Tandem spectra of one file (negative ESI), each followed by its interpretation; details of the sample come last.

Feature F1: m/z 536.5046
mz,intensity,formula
536.5032,256,C34H66NO3- precursor
485.3123,57,
438.5247,52,
296.2593,83,C18H34NO2-
280.2647,999,C18H34NO-
266.2492,62,C17H32NO-
263.2382,140,C18H31O-
255.2324,110,C16H31O2-
254.2487,242,C16H32NO-
237.2225,606,C16H29O-
202.2059,51,
112.0446,44,
92.0997,225,
89.8726,49,
84.0251,45,
61.9870,83,
59.0123,69,
ID: The ion is C34H66NO3-. Likely class: Sphingolipids. Confidence 1.00. Elutes at 3.3 min. Collision energy 32.5.

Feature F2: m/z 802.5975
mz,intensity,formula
728.5630,59,
464.3155,49,C23H47NO6P-
281.2789,49,
281.2487,999,C18H33O2-
279.2332,142,C18H31O2-
255.2324,93,C16H31O2-
253.2176,108,C16H29O2-
92.1004,133,
78.9577,54,
59.0125,154,
ID: The ion is C44H85NO9P-. Likely class: Glycerophospholipids. Confidence 0.97. Elutes at 3.3 min. Collision energy 32.5.

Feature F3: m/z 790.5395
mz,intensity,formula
480.3089,84,C23H47NO7P-
329.2487,95,C22H33O2-
327.2331,552,C22H31O2-
283.2668,999,
283.2429,168,C21H31-
281.2492,288,C18H33O2-
255.2329,507,C16H31O2-
253.2172,854,C16H29O2-
229.1964,68,C17H25-
227.2014,152,C14H27O2-
196.0375,96,C5H11NO5P-
168.0421,47,C4H11NO4P-
152.9950,43,C3H6O5P-
140.0108,189,C2H7NO4P-
92.0977,58,
78.9576,190,
61.9869,50,
59.0124,166,
ID: Head-group and chain ions give phosphatidylethanolamine: PE 18:1_22:5, C45H78NO8P, [M-H]-. Elutes at 3.3 min. Collision energy 32.5.

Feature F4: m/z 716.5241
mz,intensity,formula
283.2641,161,C18H35O2-
281.2487,999,C18H33O2-
255.2328,457,C16H31O2-
253.2173,569,C16H29O2-
196.0376,45,C5H11NO5P-
140.0111,56,C2H7NO4P-
ID: Fragments are those of a phosphatidylethanolamine. Mass fits PE 34:1, C39H76NO8P, as [M-H]-. Elutes at 3.3 min. Collision energy 32.5.

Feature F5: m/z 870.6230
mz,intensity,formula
538.8867,113,
365.3428,252,C24H45O2-
309.2807,181,
307.2949,114,
307.2619,325,
305.2488,999,C20H33O2-
283.2633,700,C18H35O2-
281.2490,751,C18H33O2-
279.2325,362,C18H31O2-
255.2324,190,C16H31O2-
150.9979,124,
109.0133,103,C2H5O5-
94.9421,110,
92.1002,506,
78.9577,218,
65.0249,99,CH5O3-
ID: Likely formula C46H86NO8P ([M+CH3COO]-, ion C48H89NO10P-). Likely class: Glycerophospholipids. Confidence 1.00. Elutes at 3.3 min. Collision energy 32.5.

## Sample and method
Organism or sample type: Homo sapiens
Acquired on: Thermo Q Exactive Orbitrap
Extract: methanol
Strain: A375
Method: negative ion mode, C18 reversed phase
Material: melanoma cells
Sample: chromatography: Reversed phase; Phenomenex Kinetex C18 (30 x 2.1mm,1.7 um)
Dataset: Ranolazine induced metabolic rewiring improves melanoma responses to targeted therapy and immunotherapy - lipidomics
